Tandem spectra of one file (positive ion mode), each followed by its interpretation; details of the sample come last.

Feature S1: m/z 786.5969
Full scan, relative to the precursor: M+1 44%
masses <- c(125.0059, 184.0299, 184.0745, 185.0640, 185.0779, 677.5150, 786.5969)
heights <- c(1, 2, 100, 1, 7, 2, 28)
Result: phosphatidylcholine; PC 36:2; C44H84NO8P; [M+H]+. Only the total of carbons and double bonds is known. It comes off at 4.8 min. CE 20.

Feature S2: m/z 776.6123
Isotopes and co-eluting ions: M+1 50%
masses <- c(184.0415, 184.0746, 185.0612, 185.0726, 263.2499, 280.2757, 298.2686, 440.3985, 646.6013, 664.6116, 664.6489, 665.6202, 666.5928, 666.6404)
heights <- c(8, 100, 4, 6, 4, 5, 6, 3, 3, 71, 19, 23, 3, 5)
assignment <- c(NA, NA, "C12H9O2+", NA, NA, NA, NA, NA, NA, NA, NA, NA, NA, "C42H84NO4+")
Result: Fragments are those of a phosphatidylcholine. Mass fits PC 35:0, C43H86NO8P, as [M+H]+. It comes off at 4.8 min. CE 20.

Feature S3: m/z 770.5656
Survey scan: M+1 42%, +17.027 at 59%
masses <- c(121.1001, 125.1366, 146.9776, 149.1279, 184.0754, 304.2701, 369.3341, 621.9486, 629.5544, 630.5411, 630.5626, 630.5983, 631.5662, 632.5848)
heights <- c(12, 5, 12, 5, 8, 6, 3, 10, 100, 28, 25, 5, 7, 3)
assignment <- c(NA, NA, NA, NA, NA, NA, NA, NA, "C41H73O4+", NA, NA, NA, NA, NA)
Result: Ion formula C43H81NO8P+; adduct and structure open. It comes off at 4.8 min. CE 20.

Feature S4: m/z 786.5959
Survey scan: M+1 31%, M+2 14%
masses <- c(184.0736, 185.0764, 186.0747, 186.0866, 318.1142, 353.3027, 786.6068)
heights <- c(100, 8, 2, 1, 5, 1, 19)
assignment <- c("C5H15NO4P+", NA, NA, NA, NA, NA, "precursor")
Result: phosphatidylcholine; PC 36:2; C44H84NO8P; [M+H]+. Only the total of carbons and double bonds is known. It comes off at 4.8 min. CE 20.

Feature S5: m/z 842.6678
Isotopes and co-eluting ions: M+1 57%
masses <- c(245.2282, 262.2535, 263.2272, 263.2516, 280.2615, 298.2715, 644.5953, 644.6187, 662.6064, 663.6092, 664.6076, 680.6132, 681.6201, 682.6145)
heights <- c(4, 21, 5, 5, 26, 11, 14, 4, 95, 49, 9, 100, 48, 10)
assignment <- c("C18H29+", "C18H32N+", NA, NA, "C18H34NO+", "C18H36NO2+", "C42H78NO3+", NA, "C42H80NO4+", "C46H79O2+", "C45H78NO2+", "C42H82NO5+", "C46H81O3+", "C45H80NO3+")
Result: Ion formula C48H92NO10+; adduct and structure open. Class: Sphingolipids. It comes off at 4.9 min. CE 20.

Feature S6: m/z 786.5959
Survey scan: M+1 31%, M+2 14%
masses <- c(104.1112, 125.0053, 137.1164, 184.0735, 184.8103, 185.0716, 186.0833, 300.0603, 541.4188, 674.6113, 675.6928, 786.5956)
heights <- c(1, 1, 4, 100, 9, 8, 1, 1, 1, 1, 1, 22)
assignment <- c(NA, NA, NA, "C5H15NO4P+", NA, NA, NA, NA, NA, NA, NA, "precursor")
Result: [M+H]+ of PC 36:2, C44H84NO8P (rule-based lipid annotation). It comes off at 4.9 min. CE 20.

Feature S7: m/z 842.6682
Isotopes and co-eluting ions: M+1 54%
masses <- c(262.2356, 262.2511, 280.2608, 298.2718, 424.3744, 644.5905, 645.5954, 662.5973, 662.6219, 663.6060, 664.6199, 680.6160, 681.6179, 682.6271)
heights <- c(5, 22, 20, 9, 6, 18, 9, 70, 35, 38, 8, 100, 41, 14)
assignment <- c("C14H32NO3+", "C18H32N+", "C18H34NO+", "C18H36NO2+", "C26H50NO3+", NA, NA, "C38H80NO7+", "C46H80NO+", "C46H79O2+", "C42H82NO4+", "C42H82NO5+", NA, NA)
Result: Ion formula C48H92NO10+; adduct and structure open. It comes off at 4.9 min. CE 20.

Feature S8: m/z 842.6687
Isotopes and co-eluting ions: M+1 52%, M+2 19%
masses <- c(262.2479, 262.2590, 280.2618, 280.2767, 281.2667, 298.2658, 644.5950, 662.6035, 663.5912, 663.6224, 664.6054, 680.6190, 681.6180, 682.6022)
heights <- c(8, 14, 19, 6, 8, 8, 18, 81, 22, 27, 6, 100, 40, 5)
assignment <- c(NA, NA, "C18H34NO+", NA, NA, NA, "C42H78NO3+", "C42H80NO4+", "C42H79O5+", "C43H83O4+", NA, "C42H82NO5+", "C46H81O3+", "C41H80NO6+")
Result: Ion formula C48H92NO10+; adduct and structure open. It comes off at 4.9 min. CE 20.

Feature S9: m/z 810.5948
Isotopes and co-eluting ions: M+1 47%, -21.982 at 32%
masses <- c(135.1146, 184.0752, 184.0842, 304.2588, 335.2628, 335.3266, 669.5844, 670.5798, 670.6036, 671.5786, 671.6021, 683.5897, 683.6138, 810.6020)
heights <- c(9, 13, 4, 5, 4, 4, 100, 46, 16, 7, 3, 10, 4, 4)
assignment <- c(NA, NA, NA, NA, NA, NA, "C44H77O4+", "C43H76NO4+", NA, NA, NA, NA, NA, "precursor")
Result: phosphatidylethanolamine; PE 41:4; C46H84NO8P; [M+H]+. It comes off at 5.0 min. CE 20.

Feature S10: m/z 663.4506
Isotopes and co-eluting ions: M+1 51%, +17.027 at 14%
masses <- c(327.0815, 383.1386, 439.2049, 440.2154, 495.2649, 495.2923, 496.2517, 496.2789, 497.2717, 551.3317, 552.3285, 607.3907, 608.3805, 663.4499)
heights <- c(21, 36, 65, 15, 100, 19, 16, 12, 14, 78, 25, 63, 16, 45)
assignment <- c(NA, "C22H24O4P+", "C26H32O4P+", NA, "C30H40O4P+", NA, NA, NA, NA, "C34H48O4P+", NA, "C38H56O4P+ (C4H8 lost)", NA, "precursor")
Result: Formula C42H63O4P, ion [M+H]+. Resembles Tris(2,4-di-tert-butylphenyl)phosphate (CC(C)(C)c1ccc(OP(=O)(Oc2ccc(C(C)(C)C)cc2C(C)(C)C)Oc2ccc(C(C)(C)C)cc2C(C)(C)C)c(C(C)(C)C)c1) but not peak for peak; possibly an isomer. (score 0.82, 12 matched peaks). It comes off at 5.0 min. CE 20.

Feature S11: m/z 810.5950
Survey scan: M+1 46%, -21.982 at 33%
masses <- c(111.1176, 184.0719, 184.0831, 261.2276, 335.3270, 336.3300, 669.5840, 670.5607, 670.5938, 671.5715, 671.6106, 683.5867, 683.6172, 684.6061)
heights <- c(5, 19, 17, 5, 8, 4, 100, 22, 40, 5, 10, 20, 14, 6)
assignment <- c("C8H15+", NA, NA, NA, NA, NA, "C44H77O4+", NA, NA, "C40H80O5P+", NA, NA, NA, NA)
Result: Level 3: PE 41:4 | C46H84NO8P | [M+H]+. It comes off at 5.1 min. CE 20.

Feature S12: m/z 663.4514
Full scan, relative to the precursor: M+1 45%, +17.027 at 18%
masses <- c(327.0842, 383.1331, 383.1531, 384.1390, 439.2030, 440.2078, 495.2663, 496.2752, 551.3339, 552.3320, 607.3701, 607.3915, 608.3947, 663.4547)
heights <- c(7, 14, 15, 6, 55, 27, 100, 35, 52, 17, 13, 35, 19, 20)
assignment <- c(NA, NA, NA, NA, "C26H32O4P+", NA, "C30H40O4P+", NA, "C34H48O4P+", NA, NA, "C38H56O4P+ (C4H8 lost)", NA, "precursor")
Result: C42H63O4P, [M+H]+: Tris(2,4-di-tert-butylphenyl)phosphate or an isomer (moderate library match). CC(C)(C)c1ccc(OP(=O)(Oc2ccc(C(C)(C)C)cc2C(C)(C)C)Oc2ccc(C(C)(C)C)cc2C(C)(C)C)c(C(C)(C)C)c1. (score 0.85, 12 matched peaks). It comes off at 5.1 min. CE 20.

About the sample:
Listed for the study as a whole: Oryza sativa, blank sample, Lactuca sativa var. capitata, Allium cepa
Instrument: Waters Xevo G2 Q-Tof
This injection: tissue: leaf, stem; organism: Eutrema japonicum
Title: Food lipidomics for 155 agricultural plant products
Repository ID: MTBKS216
